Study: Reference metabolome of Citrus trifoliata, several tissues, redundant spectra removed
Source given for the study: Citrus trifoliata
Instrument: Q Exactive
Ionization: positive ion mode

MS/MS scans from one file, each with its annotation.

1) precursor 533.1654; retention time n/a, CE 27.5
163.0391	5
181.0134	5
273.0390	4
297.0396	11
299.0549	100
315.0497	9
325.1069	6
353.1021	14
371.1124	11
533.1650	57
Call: C26H29O12+; most likely C26H28O12 as [M+H]+. No structure assigned. Estimated probability 0.97.
Fragment ions: 533.1650 precursor; 371.1124 C20H19O7+ loss of C6H10O5; 353.1021 C20H17O6+ loss of C6H12O6; 325.1069 C19H17O5+; 315.0497 C16H11O7+; 299.0549 C16H11O6+; 297.0396 C16H9O6+; 273.0390 C14H9O6+; 181.0134 C8H5O5+; 163.0391 C9H7O3+

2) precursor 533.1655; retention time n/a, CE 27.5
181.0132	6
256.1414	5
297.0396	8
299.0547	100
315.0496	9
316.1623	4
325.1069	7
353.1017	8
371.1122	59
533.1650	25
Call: C26H29O12+; most likely C26H28O12 as [M+H]+. No structure assigned. Estimated probability 0.96.
Fragment ions: 533.1650 precursor; 371.1122 C20H19O7+ loss of C6H10O5; 353.1017 C20H17O6+ loss of C6H12O6; 325.1069 C19H17O5+; 315.0496 C16H11O7+; 299.0547 C16H11O6+; 297.0396 C16H9O6+; 181.0132 C8H5O5+

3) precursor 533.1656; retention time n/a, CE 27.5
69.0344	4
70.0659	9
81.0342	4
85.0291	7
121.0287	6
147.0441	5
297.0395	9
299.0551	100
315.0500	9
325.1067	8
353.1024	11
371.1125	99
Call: C26H29O12+; most likely C26H28O12 as [M+H]+. No structure assigned. Estimated probability 0.95.
Fragment ions: 371.1125 C20H19O7+ loss of C6H10O5; 353.1024 C20H17O6+ loss of C6H12O6; 325.1067 C19H17O5+; 315.0500 C16H11O7+; 299.0551 C16H11O6+; 297.0395 C16H9O6+; 147.0441 C9H7O2+; 121.0287 C7H5O2+; 85.0291 C4H5O2+; 81.0342 C5H5O+; 69.0344 C4H5O+

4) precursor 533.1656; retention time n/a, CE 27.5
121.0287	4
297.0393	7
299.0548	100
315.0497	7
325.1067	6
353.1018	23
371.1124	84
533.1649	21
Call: C26H29O12+; most likely C26H28O12 as [M+H]+. No structure assigned. Likely class: Flavonoids. Estimated probability 0.97.
Fragment ions: 533.1649 precursor; 371.1124 C20H19O7+ loss of C6H10O5; 353.1018 C20H17O6+ loss of C6H12O6; 325.1067 C19H17O5+; 315.0497 C16H11O7+; 299.0548 C16H11O6+; 297.0393 C16H9O6+; 121.0287 C7H5O2+

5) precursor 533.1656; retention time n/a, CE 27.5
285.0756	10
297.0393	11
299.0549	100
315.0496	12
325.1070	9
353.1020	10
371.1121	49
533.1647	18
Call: C26H29O12+; most likely C26H28O12 as [M+H]+. No structure assigned. Estimated probability 0.97.
Fragment ions: 533.1647 precursor; 371.1121 C20H19O7+ loss of C6H10O5; 353.1020 C20H17O6+ loss of C6H12O6; 325.1070 C19H17O5+; 315.0496 C16H11O7+; 299.0549 C16H11O6+; 297.0393 C16H9O6+; 285.0756 C16H13O5+

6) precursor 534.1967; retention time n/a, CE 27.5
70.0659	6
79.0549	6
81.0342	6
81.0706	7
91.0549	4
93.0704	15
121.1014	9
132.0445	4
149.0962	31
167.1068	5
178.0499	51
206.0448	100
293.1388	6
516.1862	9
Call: Ion formula C26H32NO11+; adduct and structure open. Estimated probability 0.99.
Fragment ions: 516.1862 C26H30NO10+ loss of H2O; 293.1388 C16H21O5+; 206.0448 C10H8NO4+; 178.0499 C9H8NO3+; 167.1068 C10H15O2+; 149.0962 C10H13O+; 132.0445 C8H6NO+; 121.1014 C9H13+; 93.0704 C7H9+; 91.0549 C7H7+; 81.0706 C6H9+; 81.0342 C5H5O+; 79.0549 C6H7+; 70.0659 C4H8N+

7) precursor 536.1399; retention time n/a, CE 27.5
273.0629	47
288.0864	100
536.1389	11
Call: Best ion formula, uncertain: C24H26NO13+. Estimated probability 0.82.
Fragment ions: 536.1389 precursor; 288.0864 C15H14NO5+; 273.0629 C14H11NO5+•

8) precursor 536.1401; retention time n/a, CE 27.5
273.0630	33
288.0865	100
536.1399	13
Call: Ion formula C24H26NO13+; adduct and structure open. Estimated probability 0.95.
Fragment ions: 536.1399 precursor; 288.0865 C15H14NO5+; 273.0630 C14H11NO5+•

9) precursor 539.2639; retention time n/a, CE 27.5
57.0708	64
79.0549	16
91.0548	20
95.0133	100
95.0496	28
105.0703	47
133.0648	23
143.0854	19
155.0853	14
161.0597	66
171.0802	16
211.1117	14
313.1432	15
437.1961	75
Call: C31H39O8+; most likely C31H38O8 as [M+H]+. No structure assigned. Estimated probability 0.93.
Fragment ions: 437.1961 C26H29O6+ loss of C5H10O2; 313.1432 C19H21O4+; 211.1117 C15H15O+; 171.0802 C12H11O+; 161.0597 C10H9O2+; 155.0853 C12H11+; 143.0854 C11H11+; 133.0648 C9H9O+; 105.0703 C8H9+; 95.0496 C6H7O+; 95.0133 C5H3O2+; 91.0548 C7H7+; 79.0549 C6H7+; 57.0708 C4H9+

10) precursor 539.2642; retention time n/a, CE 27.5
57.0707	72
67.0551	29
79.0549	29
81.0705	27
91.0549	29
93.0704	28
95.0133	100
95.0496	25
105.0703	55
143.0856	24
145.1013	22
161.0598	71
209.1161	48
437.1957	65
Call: C31H39O8+; most likely C31H38O8 as [M+H]+. No structure assigned. Estimated probability 0.91.
Fragment ions: 437.1957 C26H29O6+ loss of C5H10O2; 161.0598 C10H9O2+; 145.1013 C11H13+; 143.0856 C11H11+; 105.0703 C8H9+; 95.0496 C6H7O+; 95.0133 C5H3O2+; 93.0704 C7H9+; 91.0549 C7H7+; 81.0705 C6H9+; 79.0549 C6H7+; 67.0551 C5H7+; 57.0707 C4H9+

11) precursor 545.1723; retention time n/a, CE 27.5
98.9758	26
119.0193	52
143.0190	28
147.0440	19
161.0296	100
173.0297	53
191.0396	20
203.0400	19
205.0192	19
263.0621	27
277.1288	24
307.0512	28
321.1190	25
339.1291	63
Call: Unknown.

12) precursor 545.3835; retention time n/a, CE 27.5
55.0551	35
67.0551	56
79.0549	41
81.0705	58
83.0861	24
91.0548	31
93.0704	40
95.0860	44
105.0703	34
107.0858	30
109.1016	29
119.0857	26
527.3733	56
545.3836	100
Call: Ion formula C33H53O6+; adduct and structure open. Estimated probability 0.94.
Fragment ions: 545.3836 precursor; 527.3733 C33H51O5+ loss of H2O; 119.0857 C9H11+; 109.1016 C8H13+; 107.0858 C8H11+; 105.0703 C8H9+; 95.0860 C7H11+; 93.0704 C7H9+; 91.0548 C7H7+; 83.0861 C6H11+; 81.0705 C6H9+; 79.0549 C6H7+; 67.0551 C5H7+; 55.0551 C4H7+

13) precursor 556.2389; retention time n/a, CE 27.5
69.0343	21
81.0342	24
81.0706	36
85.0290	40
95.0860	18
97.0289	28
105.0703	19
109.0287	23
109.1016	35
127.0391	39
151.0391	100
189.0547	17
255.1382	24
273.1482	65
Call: C26H38NO12+; most likely C26H34O12 as [M+NH4]+. No structure assigned. Estimated probability 0.99.
Fragment ions: 273.1482 C17H21O3+; 255.1382 C17H19O2+; 189.0547 C11H9O3+; 151.0391 C8H7O3+; 127.0391 C6H7O3+; 109.1016 C8H13+; 109.0287 C6H5O2+; 105.0703 C8H9+; 97.0289 C5H5O2+; 95.0860 C7H11+; 85.0290 C4H5O2+; 81.0706 C6H9+; 81.0342 C5H5O+; 69.0343 C4H5O+

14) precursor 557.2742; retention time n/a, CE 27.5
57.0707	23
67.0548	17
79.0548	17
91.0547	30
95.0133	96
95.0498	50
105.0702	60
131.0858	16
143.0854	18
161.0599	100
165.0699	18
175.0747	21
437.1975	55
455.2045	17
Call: C31H41O9+; most likely C31H40O9 as [M+H]+. No structure assigned. Estimated probability 0.91.
Fragment ions: 437.1975 C26H29O6+ loss of C5H12O3; 175.0747 C11H11O2+; 165.0699 C13H9+; 161.0599 C10H9O2+; 143.0854 C11H11+; 131.0858 C10H11+; 105.0702 C8H9+; 95.0498 C6H7O+; 95.0133 C5H3O2+; 91.0547 C7H7+; 79.0548 C6H7+; 67.0548 C5H7+; 57.0707 C4H9+

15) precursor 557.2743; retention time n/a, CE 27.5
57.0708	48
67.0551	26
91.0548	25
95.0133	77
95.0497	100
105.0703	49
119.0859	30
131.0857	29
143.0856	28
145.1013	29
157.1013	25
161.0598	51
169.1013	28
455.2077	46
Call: C31H41O9+; most likely C31H40O9 as [M+H]+. No structure assigned. Estimated probability 0.94.
Fragment ions: 455.2077 C26H31O7+ loss of C5H10O2; 169.1013 C13H13+; 161.0598 C10H9O2+; 157.1013 C12H13+; 145.1013 C11H13+; 143.0856 C11H11+; 131.0857 C10H11+; 119.0859 C9H11+; 105.0703 C8H9+; 95.0497 C6H7O+; 95.0133 C5H3O2+; 91.0548 C7H7+; 67.0551 C5H7+; 57.0708 C4H9+

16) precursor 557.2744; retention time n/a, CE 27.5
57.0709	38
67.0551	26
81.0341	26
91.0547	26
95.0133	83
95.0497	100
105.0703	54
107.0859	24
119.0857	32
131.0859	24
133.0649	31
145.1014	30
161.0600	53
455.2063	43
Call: C31H41O9+; most likely C31H40O9 as [M+H]+. No structure assigned. Estimated probability 0.95.
Fragment ions: 455.2063 C26H31O7+ loss of C5H10O2; 161.0600 C10H9O2+; 145.1014 C11H13+; 133.0649 C9H9O+; 131.0859 C10H11+; 119.0857 C9H11+; 107.0859 C8H11+; 105.0703 C8H9+; 95.0497 C6H7O+; 95.0133 C5H3O2+; 91.0547 C7H7+; 81.0341 C5H5O+; 67.0551 C5H7+; 57.0709 C4H9+

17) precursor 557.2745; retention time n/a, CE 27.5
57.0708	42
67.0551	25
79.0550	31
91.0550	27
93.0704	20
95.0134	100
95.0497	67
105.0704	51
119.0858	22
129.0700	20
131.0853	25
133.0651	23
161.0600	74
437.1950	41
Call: C31H41O9+; most likely C31H40O9 as [M+H]+. No structure assigned. Estimated probability 0.94.
Fragment ions: 161.0600 C10H9O2+; 133.0651 C9H9O+; 131.0853 C10H11+; 129.0700 C10H9+; 119.0858 C9H11+; 105.0704 C8H9+; 95.0497 C6H7O+; 95.0134 C5H3O2+; 93.0704 C7H9+; 91.0550 C7H7+; 79.0550 C6H7+; 67.0551 C5H7+; 57.0708 C4H9+

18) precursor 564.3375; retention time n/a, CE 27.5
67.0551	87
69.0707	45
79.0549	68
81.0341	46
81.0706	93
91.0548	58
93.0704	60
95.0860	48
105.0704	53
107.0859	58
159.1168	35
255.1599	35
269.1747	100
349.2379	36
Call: Ion formula C27H50NO11+; adduct and structure open. Estimated probability 0.95.
Fragment ions: 269.1747 C15H25O4+; 255.1599 C14H23O4+; 159.1168 C12H15+; 107.0859 C8H11+; 105.0704 C8H9+; 95.0860 C7H11+; 93.0704 C7H9+; 91.0548 C7H7+; 81.0706 C6H9+; 81.0341 C5H5O+; 79.0549 C6H7+; 69.0707 C5H9+; 67.0551 C5H7+

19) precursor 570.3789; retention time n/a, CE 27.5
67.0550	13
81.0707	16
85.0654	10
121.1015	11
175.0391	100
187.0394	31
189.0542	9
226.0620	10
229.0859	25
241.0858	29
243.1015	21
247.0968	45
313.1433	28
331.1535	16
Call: C34H52NO6+; most likely C34H48O6 as [M+NH4]+. No structure assigned. Estimated probability 0.97.
Fragment ions: 331.1535 C19H23O5+; 313.1433 C19H21O4+; 247.0968 C14H15O4+; 243.1015 C15H15O3+; 241.0858 C15H13O3+; 229.0859 C14H13O3+; 189.0542 C11H9O3+; 187.0394 C11H7O3+; 175.0391 C10H7O3+; 121.1015 C9H13+; 85.0654 C5H9O+; 81.0707 C6H9+; 67.0550 C5H7+

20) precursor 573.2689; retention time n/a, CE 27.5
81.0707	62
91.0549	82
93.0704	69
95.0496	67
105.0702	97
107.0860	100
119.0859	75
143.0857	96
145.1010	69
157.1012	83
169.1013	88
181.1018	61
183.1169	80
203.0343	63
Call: C31H41O10+; most likely C31H40O10 as [M+H]+. No structure assigned. Estimated probability 0.83.
Fragment ions: 203.0343 C11H7O4+; 183.1169 C14H15+; 181.1018 C14H13+; 169.1013 C13H13+; 157.1012 C12H13+; 145.1010 C11H13+; 143.0857 C11H11+; 119.0859 C9H11+; 107.0860 C8H11+; 105.0702 C8H9+; 95.0496 C6H7O+; 93.0704 C7H9+; 91.0549 C7H7+; 81.0707 C6H9+

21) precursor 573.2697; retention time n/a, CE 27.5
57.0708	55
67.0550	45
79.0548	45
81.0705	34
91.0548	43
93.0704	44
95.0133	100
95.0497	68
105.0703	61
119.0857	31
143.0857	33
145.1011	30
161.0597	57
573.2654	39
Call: C31H41O10+; most likely C31H40O10 as [M+H]+. No structure assigned. Estimated probability 0.96.
Fragment ions: 573.2654 precursor; 161.0597 C10H9O2+; 145.1011 C11H13+; 143.0857 C11H11+; 119.0857 C9H11+; 105.0703 C8H9+; 95.0497 C6H7O+; 95.0133 C5H3O2+; 93.0704 C7H9+; 91.0548 C7H7+; 81.0705 C6H9+; 79.0548 C6H7+; 67.0550 C5H7+; 57.0708 C4H9+

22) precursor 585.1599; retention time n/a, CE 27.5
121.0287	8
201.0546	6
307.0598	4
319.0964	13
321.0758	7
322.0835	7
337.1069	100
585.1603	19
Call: C29H29O13+; most likely C29H28O13 as [M+H]+. No structure assigned. Estimated probability 0.98.
Fragment ions: 585.1603 precursor; 337.1069 C20H17O5+; 321.0758 C19H13O5+; 319.0964 C20H15O4+; 307.0598 C18H11O5+; 201.0546 C12H9O3+; 121.0287 C7H5O2+

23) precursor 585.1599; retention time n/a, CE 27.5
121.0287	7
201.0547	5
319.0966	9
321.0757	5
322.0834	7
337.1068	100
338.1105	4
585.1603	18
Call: C29H29O13+; most likely C29H28O13 as [M+H]+. No structure assigned. Estimated probability 0.98.
Fragment ions: 585.1603 precursor; 337.1068 C20H17O5+; 321.0757 C19H13O5+; 319.0966 C20H15O4+; 201.0547 C12H9O3+; 121.0287 C7H5O2+

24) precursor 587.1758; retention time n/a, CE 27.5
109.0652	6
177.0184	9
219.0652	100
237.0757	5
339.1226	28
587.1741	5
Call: C29H31O13+; most likely C29H30O13 as [M+H]+. No structure assigned. Estimated probability 0.99.
Fragment ions: 587.1741 precursor; 339.1226 C20H19O5+; 237.0757 C12H13O5+; 219.0652 C12H11O4+; 177.0184 C9H5O4+; 109.0652 C7H9O+

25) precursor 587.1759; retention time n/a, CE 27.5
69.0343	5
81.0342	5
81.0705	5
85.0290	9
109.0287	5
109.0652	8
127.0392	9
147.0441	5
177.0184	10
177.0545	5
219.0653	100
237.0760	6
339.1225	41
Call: C29H31O13+; most likely C29H30O13 as [M+H]+. No structure assigned. Estimated probability 0.99.
Fragment ions: 339.1225 C20H19O5+; 237.0760 C12H13O5+; 219.0653 C12H11O4+; 177.0545 C10H9O3+; 177.0184 C9H5O4+; 147.0441 C9H7O2+; 127.0392 C6H7O3+; 109.0652 C7H9O+; 109.0287 C6H5O2+; 85.0290 C4H5O2+; 81.0705 C6H9+; 81.0342 C5H5O+; 69.0343 C4H5O+

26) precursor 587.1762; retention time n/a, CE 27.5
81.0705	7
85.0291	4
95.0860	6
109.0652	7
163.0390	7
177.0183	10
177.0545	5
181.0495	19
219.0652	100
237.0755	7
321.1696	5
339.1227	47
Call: C29H31O13+; most likely C29H30O13 as [M+H]+. No structure assigned. Estimated probability 0.98.
Fragment ions: 339.1227 C20H19O5+; 321.1696 C18H25O5+; 237.0755 C12H13O5+; 219.0652 C12H11O4+; 181.0495 C9H9O4+; 177.0545 C10H9O3+; 177.0183 C9H5O4+; 163.0390 C9H7O3+; 109.0652 C7H9O+; 95.0860 C7H11+; 85.0291 C4H5O2+; 81.0705 C6H9+

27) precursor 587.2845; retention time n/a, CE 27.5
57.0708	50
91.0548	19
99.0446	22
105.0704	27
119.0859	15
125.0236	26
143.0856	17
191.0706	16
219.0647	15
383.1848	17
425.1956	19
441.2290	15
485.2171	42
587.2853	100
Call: Ion formula C32H43O10+; adduct and structure open. Estimated probability 1.00.
Fragment ions: 587.2853 precursor; 485.2171 C27H33O8+ loss of C5H10O2; 441.2290 C26H33O6+ loss of C6H10O4; 425.1956 C25H29O6+ loss of C7H14O4; 383.1848 C23H27O5+; 219.0647 C12H11O4+; 191.0706 C11H11O3+; 143.0856 C11H11+; 125.0236 C6H5O3+; 119.0859 C9H11+; 105.0704 C8H9+; 99.0446 C5H7O2+; 91.0548 C7H7+; 57.0708 C4H9+

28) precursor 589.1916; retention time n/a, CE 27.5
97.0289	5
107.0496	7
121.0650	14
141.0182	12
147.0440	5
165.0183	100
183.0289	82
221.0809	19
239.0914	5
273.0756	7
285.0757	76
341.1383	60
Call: Ion formula C29H33O13+; adduct and structure open. Likely class: Flavonoids. Estimated probability 0.99.
Fragment ions: 341.1383 C20H21O5+; 285.0757 C16H13O5+; 273.0756 C15H13O5+; 239.0914 C12H15O5+; 221.0809 C12H13O4+; 183.0289 C8H7O5+; 165.0183 C8H5O4+; 147.0440 C9H7O2+; 141.0182 C6H5O4+; 121.0650 C8H9O+; 107.0496 C7H7O+; 97.0289 C5H5O2+

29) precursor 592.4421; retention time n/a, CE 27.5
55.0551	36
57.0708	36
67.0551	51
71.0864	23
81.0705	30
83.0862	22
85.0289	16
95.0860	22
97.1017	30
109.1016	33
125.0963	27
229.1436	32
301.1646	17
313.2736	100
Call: C31H62NO9+; most likely C31H58O9 as [M+NH4]+. No structure assigned. Estimated probability 0.96.
Fragment ions: 313.2736 C19H37O3+; 301.1646 C15H25O6+; 229.1436 C12H21O4+; 125.0963 C8H13O+; 109.1016 C8H13+; 97.1017 C7H13+; 95.0860 C7H11+; 85.0289 C4H5O2+; 83.0862 C6H11+; 81.0705 C6H9+; 71.0864 C5H11+; 67.0551 C5H7+; 57.0708 C4H9+; 55.0551 C4H7+

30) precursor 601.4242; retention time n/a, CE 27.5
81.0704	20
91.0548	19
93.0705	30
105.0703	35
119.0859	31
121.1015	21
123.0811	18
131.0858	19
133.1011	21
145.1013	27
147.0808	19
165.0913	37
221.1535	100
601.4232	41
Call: Ion formula C40H57O4+; adduct and structure open. Likely class: Prenol lipids. Estimated probability 1.00.
Fragment ions: 601.4232 precursor; 221.1535 C14H21O2+; 165.0913 C10H13O2+; 147.0808 C10H11O+; 145.1013 C11H13+; 133.1011 C10H13+; 131.0858 C10H11+; 123.0811 C8H11O+; 121.1015 C9H13+; 119.0859 C9H11+; 105.0703 C8H9+; 93.0705 C7H9+; 91.0548 C7H7+; 81.0704 C6H9+
